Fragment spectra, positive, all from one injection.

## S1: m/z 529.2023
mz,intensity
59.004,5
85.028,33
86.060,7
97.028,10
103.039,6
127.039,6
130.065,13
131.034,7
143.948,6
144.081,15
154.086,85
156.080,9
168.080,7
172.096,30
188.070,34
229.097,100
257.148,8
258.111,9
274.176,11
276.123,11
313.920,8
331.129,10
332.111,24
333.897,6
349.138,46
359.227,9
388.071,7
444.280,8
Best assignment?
Likely formula C23H32N2O12 ([M+H]+, ion C23H33N2O12+). (p = 0.97). Eluted at 0.7 min.
Peak assignments: 85.028 = C4H5O2+ | 86.060 = C4H8NO+ | 97.028 = C5H5O2+ | 103.039 = C4H7O3+ | 127.039 = C6H7O3+ | 130.065 = C9H8N+ | 131.034 = C5H7O4+ | 144.081 = C10H10N+ | 154.086 = C8H12NO2+ | 156.080 = C11H10N+ | 168.080 = C12H10N+ | 172.096 = C8H14NO3+ | 188.070 = C11H10NO2+ | 229.097 = C13H13N2O2+ | 257.148 = C12H21N2O4+ | 258.111 = C15H16NO3+ | 276.123 = C15H18NO4+ | 331.129 = C17H19N2O5+ | 332.111 = C14H20O9+• | 349.138 = C17H21N2O6+

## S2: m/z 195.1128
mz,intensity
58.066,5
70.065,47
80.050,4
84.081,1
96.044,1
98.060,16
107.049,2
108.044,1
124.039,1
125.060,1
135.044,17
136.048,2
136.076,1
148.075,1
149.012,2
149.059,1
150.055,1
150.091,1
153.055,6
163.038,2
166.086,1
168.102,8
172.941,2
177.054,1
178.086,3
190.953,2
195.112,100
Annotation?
The ion is C10H15N2O2+. (p = 0.99). Eluted at 0.7 min.
Peak assignments: 58.066 = C3H8N+ | 70.065 = C4H8N+ | 80.050 = C5H6N+ | 98.060 = C5H8NO+ (C5H7NO lost) | 107.049 = C7H7O+ (C3H8N2O lost) | 135.044 = C8H7O2+ (C2H8N2 lost) | 168.102 = C9H14NO2+ (HCN lost) | 178.086 = C10H12NO2+ (NH3 lost) | 195.112 = precursor

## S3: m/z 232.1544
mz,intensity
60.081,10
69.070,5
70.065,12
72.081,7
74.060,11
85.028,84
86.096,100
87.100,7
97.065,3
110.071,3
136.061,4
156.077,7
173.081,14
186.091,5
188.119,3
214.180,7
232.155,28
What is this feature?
[M+H]+ of CAR 4:0, C11H21NO4 (rule-based lipid annotation). Eluted at 0.7 min.
Peak assignments: 60.081 = C3H10N+ | 69.070 = C5H9+ | 70.065 = C4H8N+ | 72.081 = C4H10N+ | 74.060 = C3H8NO+ | 85.028 = C4H5O2+ | 86.096 = C5H12N+ | 173.081 = C8H13O4+ (C3H9N lost) | 232.155 = precursor

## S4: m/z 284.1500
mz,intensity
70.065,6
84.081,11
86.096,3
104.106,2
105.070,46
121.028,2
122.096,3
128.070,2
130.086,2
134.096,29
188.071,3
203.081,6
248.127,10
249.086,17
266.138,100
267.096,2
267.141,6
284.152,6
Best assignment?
Likely formula C14H21NO5 ([M+H]+, ion C14H22NO5+). (p = 0.95). Eluted at 0.7 min.
Peak assignments: 70.065 = C4H8N+ | 84.081 = C5H10N+ | 105.070 = C8H9+ | 134.096 = C9H12N+ | 248.127 = C14H18NO3+ (2 H2O lost) | 266.138 = C14H20NO4+ (H2O lost) | 284.152 = precursor

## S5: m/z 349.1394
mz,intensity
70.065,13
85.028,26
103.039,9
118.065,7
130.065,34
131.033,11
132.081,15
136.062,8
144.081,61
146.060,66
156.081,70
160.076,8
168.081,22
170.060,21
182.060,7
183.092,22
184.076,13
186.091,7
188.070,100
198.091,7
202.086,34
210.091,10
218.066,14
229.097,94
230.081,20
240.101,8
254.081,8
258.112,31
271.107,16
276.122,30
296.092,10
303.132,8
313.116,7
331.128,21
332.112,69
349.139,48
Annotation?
Level 3: related to the [M+H]+ ion of 1-beta-D-Glucopyranosyl-L-tryptophan, NC(Cc1cn(C2OC(CO)C(O)C(O)C2O)c2ccccc12)C(=O)O, with -H2O (-18.0106 Da). Ion formula C17H21N2O6+. Probably water lost: an anhydro form, or an in-source dehydration ion of the same compound; the site is not known. The scaffold is a hypothesis. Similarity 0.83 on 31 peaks. May be an in-source fragment of S1. Eluted at 0.7 min.
Peak assignments: 85.028 = C4H5O2+ | 118.065 = C8H8N+ | 130.065 = C9H8N+ | 132.081 = C9H10N+ | 144.081 = C10H10N+ | 146.060 = C9H8NO+ | 156.081 = C11H10N+ | 160.076 = C10H10NO+ | 168.081 = C12H10N+ | 170.060 = C11H8NO+ | 182.060 = C12H8NO+ | 183.092 = C12H11N2+ | 184.076 = C12H10NO+ | 186.091 = C12H12NO+ | 188.070 = C11H10NO2+ | 198.091 = C13H12NO+ | 202.086 = C12H12NO2+ | 210.091 = C14H12NO+ | 218.066 = C8H12NO6+ | 229.097 = C13H13N2O2+ | 230.081 = C13H12NO3+ | 240.101 = C15H14NO2+ | 258.112 = C15H16NO3+ (C2H5NO3 lost) | 276.122 = C15H18NO4+ (C2H3NO2 lost) | 296.092 = C17H14NO4+ (2 H2O + NH3 lost) | 332.112 = C17H18NO6+ (NH3 lost) | 349.139 = precursor

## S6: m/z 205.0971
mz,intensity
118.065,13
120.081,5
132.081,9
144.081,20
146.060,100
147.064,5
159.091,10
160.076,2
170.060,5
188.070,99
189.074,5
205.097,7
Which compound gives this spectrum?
[M+H]+, C11H12N2O2, NC(Cc1c[nH]c2ccccc12)C(=O)O, Tryptophan [level 2] Could also be O=C(O)CNCc1c[nH]c2ccccc12. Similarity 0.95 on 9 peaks. Eluted at 0.8 min.
Peak assignments: 118.065 = C8H8N+ (C3H5NO2 lost) | 132.081 = C9H10N+ (C2H3NO2 lost) | 144.081 = C10H10N+ (CH3NO2 lost) | 146.060 = C9H8NO+ (C2H5NO lost) | 159.091 = C10H11N2+ (CH2O2 lost) | 160.076 = C10H10NO+ (CH3NO lost) | 170.060 = C11H8NO+ (H2O + NH3 lost) | 188.070 = C11H10NO2+ (NH3 lost) | 205.097 = precursor

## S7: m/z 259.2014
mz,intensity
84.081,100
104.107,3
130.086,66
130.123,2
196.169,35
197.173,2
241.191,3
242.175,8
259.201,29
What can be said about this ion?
Likely formula C13H26N2O3 ([M+H]+, ion C13H27N2O3+). Likely class: Carboxylic acids and derivatives. (p = 0.98). Eluted at 0.8 min.
Peak assignments: 84.081 = C5H10N+ | 130.086 = C6H12NO2+ | 196.169 = C12H22NO+ (CH5NO2 lost) | 242.175 = C13H24NO3+ (NH3 lost) | 259.201 = precursor

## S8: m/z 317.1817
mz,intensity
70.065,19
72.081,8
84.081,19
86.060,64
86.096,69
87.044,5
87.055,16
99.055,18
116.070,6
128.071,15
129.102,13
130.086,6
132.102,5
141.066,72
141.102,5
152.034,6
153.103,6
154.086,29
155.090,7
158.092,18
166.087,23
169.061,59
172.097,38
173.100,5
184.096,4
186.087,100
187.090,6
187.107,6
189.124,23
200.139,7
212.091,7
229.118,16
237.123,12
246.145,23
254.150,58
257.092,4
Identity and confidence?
Likely formula C13H24N4O5 ([M+H]+, ion C13H25N4O5+). Likely class: Polypeptides. (p = 0.94). Eluted at 0.7 min.
Peak assignments: 70.065 = C4H8N+ | 72.081 = C4H10N+ | 84.081 = C5H10N+ | 86.060 = C4H8NO+ | 86.096 = C5H12N+ | 87.044 = C4H7O2+ | 87.055 = C3H7N2O+ | 99.055 = C4H7N2O+ | 116.070 = C5H10NO2+ | 128.071 = C6H10NO2+ | 129.102 = C6H13N2O+ | 130.086 = C6H12NO2+ | 132.102 = C6H14NO2+ | 141.066 = C6H9N2O2+ | 141.102 = C7H13N2O+ | 152.034 = C7H6NO3+ | 153.103 = C8H13N2O+ | 154.086 = C8H12NO2+ | 158.092 = C6H12N3O2+ | 166.087 = C9H12NO2+ | 169.061 = C7H9N2O3+ | 172.097 = C8H14NO3+ | 184.096 = C9H14NO3+ | 186.087 = C7H12N3O3+ | 187.107 = C8H15N2O3+ | 189.124 = C8H17N2O3+ | 200.139 = C9H18N3O2+ | 212.091 = C10H14NO4+ | 229.118 = C10H17N2O4+ (C3H8N2O lost) | 237.123 = C12H17N2O3+ (CH8N2O2 lost) | 246.145 = C10H20N3O4+ (C3H5NO lost) | 254.150 = C12H20N3O3+ (CH5NO2 lost)
Structure candidates for C13H24N4O5 [M+H]+, most likely first: Ala-Asn-Leu, CC(C)CC(NC(=O)C(CC(N)=O)NC(=O)C(C)N)C(=O)O, p=0.14 | Ala-Asn-Ile, CCC(C)C(NC(=O)C(CC(N)=O)NC(=O)C(C)N)C(=O)O, p=0.07 | not listed, p=0.79

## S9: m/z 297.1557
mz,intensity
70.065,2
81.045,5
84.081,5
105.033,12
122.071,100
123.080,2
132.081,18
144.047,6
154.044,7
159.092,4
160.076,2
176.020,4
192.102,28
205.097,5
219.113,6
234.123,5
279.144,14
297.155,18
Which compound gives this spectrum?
Best formula C13H20N4O4 as [M+H]+; not identified further. Eluted at 0.8 min.
Peak assignments: 81.045 = C4H5N2+ | 84.081 = C5H10N+ | 105.033 = C7H5O+ | 122.071 = C6H8N3+ | 132.081 = C9H10N+ | 159.092 = C10H11N2+ | 192.102 = C11H14NO2+ | 205.097 = C11H13N2O2+ (C2H8N2O2 lost) | 219.113 = C12H15N2O2+ (CH6N2O2 lost) | 234.123 = C12H16N3O2+ (CH5NO2 lost) | 279.144 = C13H19N4O3+ (H2O lost) | 297.155 = precursor

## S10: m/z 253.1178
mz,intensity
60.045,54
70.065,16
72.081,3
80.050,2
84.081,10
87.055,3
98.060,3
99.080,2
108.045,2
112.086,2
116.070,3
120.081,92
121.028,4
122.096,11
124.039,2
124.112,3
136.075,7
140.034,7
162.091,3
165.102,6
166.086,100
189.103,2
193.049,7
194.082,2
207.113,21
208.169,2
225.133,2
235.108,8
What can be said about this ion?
[M+H]+ of C12H16N2O4. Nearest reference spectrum Ser-phe, NC(CO)C(=O)NC(Cc1ccccc1)C(=O)O; the fit is partial, so an isomer is as likely. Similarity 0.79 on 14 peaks. Eluted at 0.7 min.
Peak assignments: 60.045 = C2H6NO+ | 70.065 = C4H8N+ | 72.081 = C4H10N+ | 84.081 = C5H10N+ | 87.055 = C3H7N2O+ | 120.081 = C8H10N+ | 136.075 = C8H10NO+ | 162.091 = C10H12NO+ (C2H5NO3 lost) | 166.086 = C9H12NO2+ (C3H5NO2 lost) | 207.113 = C11H15N2O2+ (CH2O2 lost) | 235.108 = C12H15N2O3+ (H2O lost)

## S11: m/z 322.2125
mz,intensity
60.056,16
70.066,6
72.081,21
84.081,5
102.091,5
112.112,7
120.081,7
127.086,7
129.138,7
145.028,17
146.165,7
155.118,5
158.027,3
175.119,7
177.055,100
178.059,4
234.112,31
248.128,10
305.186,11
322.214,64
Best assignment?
Likely formula C17H27N3O3 ([M+H]+, ion C17H28N3O3+). (p = 0.95). Eluted at 0.7 min.
Peak assignments: 70.066 = C4H8N+ | 72.081 = C4H10N+ | 84.081 = C5H10N+ | 102.091 = C5H12NO+ | 112.112 = C7H14N+ | 120.081 = C8H10N+ | 127.086 = C6H11N2O+ | 129.138 = C7H17N2+ | 145.028 = C9H5O2+ | 146.165 = C7H20N3+ | 155.118 = C8H15N2O+ | 177.055 = C10H9O3+ | 234.112 = C13H16NO3+ (C4H12N2 lost) | 248.128 = C14H18NO3+ (C3H10N2 lost) | 305.186 = C17H25N2O3+ (NH3 lost) | 322.214 = precursor
Structure candidates for C17H27N3O3 [M+H]+, most likely first: COc1cc(C=CC(=O)NCCCNCCCCN)ccc1O (in silico), p=0.18 | COc1cc(C=CC(=O)NCCCCNCCCN)ccc1O, p=0.16 | not listed, p=0.66

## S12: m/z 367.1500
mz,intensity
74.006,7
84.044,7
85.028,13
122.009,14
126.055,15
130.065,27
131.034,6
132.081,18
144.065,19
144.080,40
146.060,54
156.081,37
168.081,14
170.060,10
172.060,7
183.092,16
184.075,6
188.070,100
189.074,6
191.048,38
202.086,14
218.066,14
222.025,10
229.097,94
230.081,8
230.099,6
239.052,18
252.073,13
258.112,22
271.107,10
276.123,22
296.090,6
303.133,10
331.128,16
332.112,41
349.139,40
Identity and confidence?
[M+H]+ of C17H22N2O7. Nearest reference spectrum 1-beta-D-Glucopyranosyl-L-tryptophan, OCC1OC(n2cc(CC(N)C(=O)O)c3ccccc32)C(O)C(O)C1O; the fit is partial, so an isomer is as likely. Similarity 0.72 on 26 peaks. Eluted at 0.7 min.
Peak assignments: 85.028 = C4H5O2+ | 130.065 = C9H8N+ | 132.081 = C9H10N+ | 144.080 = C10H10N+ | 146.060 = C9H8NO+ | 156.081 = C11H10N+ | 168.081 = C12H10N+ | 170.060 = C11H8NO+ | 172.060 = C7H10NO4+ | 183.092 = C12H11N2+ | 184.075 = C12H10NO+ | 188.070 = C11H10NO2+ | 202.086 = C12H12NO2+ | 218.066 = C8H12NO6+ | 229.097 = C13H13N2O2+ | 230.081 = C13H12NO3+ | 258.112 = C15H16NO3+ | 276.123 = C15H18NO4+ (C2H5NO3 lost) | 303.133 = C16H19N2O4+ (CH2O2 + H2O lost) | 332.112 = C17H18NO6+ (H2O + NH3 lost)

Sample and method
Source given for the study: C57BL/6N
Instrument: Q Exactive
Preparation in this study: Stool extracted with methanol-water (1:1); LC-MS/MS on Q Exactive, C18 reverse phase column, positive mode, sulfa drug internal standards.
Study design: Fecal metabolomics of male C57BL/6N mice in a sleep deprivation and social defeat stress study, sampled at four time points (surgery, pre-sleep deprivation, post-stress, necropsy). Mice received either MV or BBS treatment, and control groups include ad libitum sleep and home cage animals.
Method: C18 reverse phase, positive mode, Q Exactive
Material: control food
Extract: methanol-water (1:1)
Latitude and longitude as deposited: 42.06 N, 87.67 W
Time: post stress
Project: ONR Primary - Stool
Accession: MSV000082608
